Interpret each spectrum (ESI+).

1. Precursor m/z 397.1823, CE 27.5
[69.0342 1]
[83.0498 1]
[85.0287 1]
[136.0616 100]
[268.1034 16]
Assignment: Not annotated.

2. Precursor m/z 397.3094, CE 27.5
[67.0549 45] (C5H7+)
[69.0705 58] (C5H9+)
[79.0547 29] (C6H7+)
[81.0704 75] (C6H9+)
[91.0545 37] (C7H7+)
[93.0702 44] (C7H9+)
[95.0857 54] (C7H11+)
[105.0701 59] (C8H9+)
[107.0857 54] (C8H11+)
[109.1014 59] (C8H13+)
[119.0856 48] (C9H11+)
[121.1012 36] (C9H13+)
[131.0853 46] (C10H11+)
[133.1009 61] (C10H13+)
[143.0857 29] (C11H11+)
[145.1011 51] (C11H13+)
[147.1165 52] (C11H15+)
[157.1009 100] (C12H13+)
[159.1165 59] (C12H15+)
[171.1165 30] (C13H15+)
[183.1163 22] (C14H15+)
[197.1322 25] (C15H17+)
[211.1485 22] (C16H19+)
[213.1629 23]
[253.1943 80] (C19H25+)
[271.2051 70] (C19H27O+)
[379.2969 21]
[397.3092 70] (precursor)
Assignment: Ion formula C27H41O2+; adduct and structure open. Likely class: Steroids and steroid derivatives. Estimated probability 1.00.

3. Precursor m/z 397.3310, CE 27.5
[53.9789 4]
[55.0551 78] (C4H7+)
[57.0705 5] (C4H9+)
[67.0550 75] (C5H7+)
[69.0704 22] (C5H9+)
[71.0498 9] (C4H7O+)
[79.0546 35] (C6H7+)
[81.0703 100] (C6H9+)
[83.0860 32] (C6H11+)
[91.0546 22] (C7H7+)
[93.0702 39] (C7H9+)
[95.0858 88] (C7H11+)
[97.0647 6] (C6H9O+)
[105.0699 10] (C8H9+)
[107.0856 28] (C8H11+)
[109.1016 48] (C8H13+)
[117.0970 5]
[119.0857 11] (C9H11+)
[121.1010 27] (C9H13+)
[123.1167 9] (C9H15+)
[131.0852 12] (C10H11+)
[133.1008 7] (C10H13+)
[135.1177 7] (C10H15+)
[145.1013 6] (C11H13+)
[159.8364 5]
[161.1328 8] (C12H17+)
[261.2222 9]
[279.2316 36] (C18H31O2+)
Assignment: Ion formula C24H45O4+; adduct and structure open. Estimated probability 0.99.

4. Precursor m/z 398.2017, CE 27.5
[57.0343 5] (C3H5O+)
[57.0707 7] (C4H9+)
[67.0549 4]
[71.0862 3]
[73.0290 4]
[85.0289 10] (C4H5O2+)
[85.1016 35] (C6H13+)
[95.0131 9] (C5H3O2+)
[95.0858 100] (C7H11+)
[113.0234 5] (C5H5O3+)
[113.0962 56] (C7H13O+)
[131.0340 2]
[131.1066 3]
[141.0181 16] (C6H5O4+)
[159.0286 2]
[187.1325 41] (C10H19O3+)
[205.1432 39] (C10H21O4+)
Assignment: C16H32NO10+; most likely C16H28O10 as [M+NH4]+. No structure assigned. Likely class: Fatty Acyls. Estimated probability 0.99.

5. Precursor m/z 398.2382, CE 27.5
[55.0550 4] (C4H7+)
[57.0706 3]
[67.0549 6] (C5H7+)
[69.0341 3]
[69.0704 3]
[71.0497 2]
[79.0548 2]
[81.0340 2]
[81.0704 26] (C6H9+)
[83.0860 5] (C6H11+)
[85.0289 7] (C4H5O2+)
[85.0653 2]
[93.0703 3]
[95.0859 8] (C7H11+)
[100.1122 3]
[105.0699 7] (C8H9+)
[107.0858 3]
[109.1010 2]
[119.0856 3]
[121.1012 12] (C9H13+)
[123.1168 100] (C9H15+)
[137.1322 7] (C10H17+)
[147.0442 3]
[147.1166 17] (C11H15+)
[165.1270 18] (C11H17O+)
[183.1377 19] (C11H19O2+)
[201.1481 10] (C11H21O3+)
[219.1590 7] (C11H23O4+)
Assignment: C17H36NO9+; most likely C17H32O9 as [M+NH4]+. No structure assigned. Likely class: Fatty Acyls. Estimated probability 1.00.

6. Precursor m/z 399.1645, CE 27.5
[57.0343 10] (C3H5O+)
[57.0706 6] (C4H9+)
[61.0292 4]
[69.0342 18] (C4H5O+)
[73.0289 3]
[81.0338 8] (C5H5O+)
[81.0705 1]
[85.0289 34] (C4H5O2+)
[85.0652 3]
[87.0446 6] (C4H7O2+)
[97.0287 15] (C5H5O2+)
[99.0443 3]
[103.0544 47] (C8H7+)
[105.0701 4]
[109.0286 4]
[115.0388 5] (C5H7O3+)
[127.0389 6] (C6H7O3+)
[130.0412 3]
[131.0491 100] (C9H7O+)
[133.0496 3]
[133.0646 2]
[145.0494 4]
[148.0517 22] (C9H8O2+•)
[161.0594 4] (C10H9O2+)
[162.0672 2]
[163.0751 29] (C10H11O2+)
[167.0695 4] (C9H11O3+)
[168.0727 4]
Assignment: Ion formula C19H27O9+; adduct and structure open. Estimated probability 1.00.

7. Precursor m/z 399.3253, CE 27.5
[55.0550 17] (C4H7+)
[67.0549 20] (C5H7+)
[69.0705 27] (C5H9+)
[79.0549 13] (C6H7+)
[81.0704 50] (C6H9+)
[83.0859 12] (C6H11+)
[93.0702 59] (C7H9+)
[95.0858 100] (C7H11+)
[105.0702 25] (C8H9+)
[107.0857 83] (C8H11+)
[109.1013 41] (C8H13+)
[119.0854 31] (C9H11+)
[121.1012 62] (C9H13+)
[123.1169 12] (C9H15+)
[133.1011 27] (C10H13+)
[135.1167 61] (C10H15+)
[145.1011 12] (C11H13+)
[147.1167 27] (C11H15+)
[149.1323 35] (C11H17+)
[159.1168 11] (C12H15+)
[161.1320 11] (C12H17+)
[163.1477 10] (C12H19+)
[175.1478 10] (C13H19+)
[177.1276 10] (C12H17O+)
[191.1790 80] (C14H23+)
[209.1537 14] (C13H21O2+)
[217.1949 9] (C16H25+)
[399.3235 35] (precursor)
Assignment: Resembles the [M+H-2H2O]+ spectrum of Obeticholic acid (CCC1C(O)C2C3CCC(C(C)CCC(=O)O)C3(C)CCC2C2(C)CCC(O)CC12, m/z 385.3101); the precursor differs by +CH2. Ion formula C27H43O2+. Most simply one more CH2 (methylated form or homolog), position undetermined.

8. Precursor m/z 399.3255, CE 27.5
[55.0550 18] (C4H7+)
[67.0549 24] (C5H7+)
[69.0706 27] (C5H9+)
[79.0547 12] (C6H7+)
[81.0704 51] (C6H9+)
[93.0702 54] (C7H9+)
[95.0858 100] (C7H11+)
[105.0702 31] (C8H9+)
[107.0858 77] (C8H11+)
[109.1013 42] (C8H13+)
[119.0856 37] (C9H11+)
[121.1012 64] (C9H13+)
[123.1168 13] (C9H15+)
[133.1009 30] (C10H13+)
[135.1167 62] (C10H15+)
[145.1012 10] (C11H13+)
[147.1166 25] (C11H15+)
[149.1324 34] (C11H17+)
[159.1169 11] (C12H15+)
[161.1320 17] (C12H17+)
[163.1478 11] (C12H19+)
[189.1634 10] (C14H21+)
[191.1439 10] (C13H19O+)
[191.1791 93] (C14H23+)
[195.1373 10] (C12H19O2+)
[209.1528 18] (C13H21O2+)
[217.1951 11] (C16H25+)
[399.3248 47] (precursor)
Assignment: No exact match. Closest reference: Obeticholic acid, CCC1C(O)C2C3CCC(C(C)CCC(=O)O)C3(C)CCC2C2(C)CCC(O)CC12 ([M+H-2H2O]+ 385.3101), shifted by +14.0157 (+CH2). Ion formula C27H43O2+. Reads as one more CH2 (methylated form or homolog). The formula is firmer than the structure.

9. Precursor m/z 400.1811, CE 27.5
[53.0391 1]
[57.0343 16] (C3H5O+)
[59.0499 3]
[61.0293 1]
[69.0342 43] (C4H5O+)
[71.0498 68] (C4H7O+)
[75.0446 2]
[81.0339 1]
[85.0289 30] (C4H5O2+)
[87.0445 28] (C4H7O2+)
[89.0601 100] (C4H9O2+)
[92.0926 2]
[93.0702 1]
[97.0288 33] (C5H5O2+)
[115.0391 28] (C5H7O3+)
[127.0393 2]
[133.0495 24] (C5H9O4+)
[136.0620 1]
[145.0497 2]
[146.0604 1]
[150.0760 2]
[159.0651 6] (C7H11O4+)
[174.0549 2]
[203.0917 2]
[220.0597 3]
[259.0813 1]
[295.1030 1]
Assignment: C15H30NO11+; most likely C15H26O11 as [M+NH4]+. No structure assigned. Estimated probability 0.97.

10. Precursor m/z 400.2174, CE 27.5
[55.0550 9] (C4H7+)
[57.0342 5] (C3H5O+)
[67.0549 14] (C5H7+)
[69.0341 14] (C4H5O+)
[69.0705 20] (C5H9+)
[71.0497 30] (C4H7O+)
[79.0547 30] (C6H7+)
[81.0703 20] (C6H9+)
[83.0497 4] (C5H7O+)
[85.0289 9] (C4H5O2+)
[87.0445 28] (C4H7O2+)
[92.0904 4]
[93.0702 59] (C7H9+)
[95.0859 52] (C7H11+)
[97.0286 3]
[97.0651 13] (C6H9O+)
[101.0601 5] (C5H9O2+)
[113.0962 9] (C7H13O+)
[115.0391 19] (C5H7O3+)
[121.1012 89] (C9H13+)
[139.1115 77] (C9H15O+)
[149.0957 9] (C10H13O+)
[157.1222 63] (C9H17O2+)
[163.0388 4] (C9H7O3+)
[167.1062 5] (C10H15O2+)
[185.1166 18] (C10H17O3+)
[203.1275 100] (C10H19O4+)
[221.1380 5] (C10H21O5+)
Assignment: C16H34NO10+; most likely C16H30O10 as [M+NH4]+. No structure assigned. Estimated probability 0.97.

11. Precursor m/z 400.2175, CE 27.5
[55.0550 12] (C4H7+)
[57.0343 22] (C3H5O+)
[67.0549 14] (C5H7+)
[69.0342 18] (C4H5O+)
[69.0705 37] (C5H9+)
[71.0498 29] (C4H7O+)
[73.0654 10] (C4H9O+)
[79.0548 30] (C6H7+)
[81.0704 20] (C6H9+)
[83.0496 9] (C5H7O+)
[85.0288 13] (C4H5O2+)
[87.0445 25] (C4H7O2+)
[93.0549 8] (C3H9O3+)
[93.0702 57] (C7H9+)
[95.0859 48] (C7H11+)
[97.0651 21] (C6H9O+)
[115.0391 19] (C5H7O3+)
[115.0755 17] (C6H11O2+)
[117.0547 22] (C5H9O3+)
[121.1013 86] (C9H13+)
[139.1116 68] (C9H15O+)
[141.0177 8] (C6H5O4+)
[149.0960 8] (C10H13O+)
[157.1221 58] (C9H17O2+)
[163.0388 17] (C9H7O3+)
[185.1175 14] (C10H17O3+)
[189.1120 37] (C9H17O4+)
[203.1276 100] (C10H19O4+)
Assignment: C16H34NO10+; most likely C16H30O10 as [M+NH4]+. No structure assigned. Estimated probability 0.96.

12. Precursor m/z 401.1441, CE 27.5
[79.0546 4] (C6H7+)
[81.0340 4] (C5H5O+)
[107.0494 8] (C7H7O+)
[135.0440 5] (C8H7O2+)
[147.0439 12] (C9H7O2+)
[156.0566 5]
[161.0589 4]
[162.0673 14] (C10H10O2+•)
[163.0387 15] (C9H7O3+)
[167.0699 11] (C9H11O3+)
[175.0385 10] (C10H7O3+)
[176.0471 4]
[177.0543 4] (C10H9O3+)
[178.0621 14] (C10H10O3+•)
[190.0621 40] (C11H10O3+•)
[191.0335 10] (C10H7O4+)
[193.0856 25] (C11H13O3+)
[206.0572 12] (C11H10O4+•)
[208.0517 5]
[217.0849 6]
[219.0804 4] (C16H11O+)
[221.0804 100] (C12H13O4+)
[247.0749 4]
[269.0802 7] (C16H13O4+)
[315.0855 13] (C17H15O6+ (CH10O4 lost))
[330.1093 13] (C18H18O6+•)
[351.1221 4]
[383.1480 15]
Assignment: C18H25O10+; most likely C18H24O10 as [M+H]+. No structure assigned. Likely class: Cinnamic acids and derivatives. Estimated probability 0.82.
Candidates for C18H24O10 [M+H]+, with the chance of each: COc1cc(C=CC(=O)C2(O)OC(CO)C(O)C(O)C2O)cc(OC)c1OC: 12%; COc1cc(C=CC(=O)OC2OC(CO)C(O)C(O)C2O)cc(OC)c1OC (in silico): 5%; not listed: 83%

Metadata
Study organism: Crataegus pinnatifida
Mass spectrometer: Q Exactive
Project: Reference metabolome of Crataegus pinnatifida, several tissues, redundant spectra removed
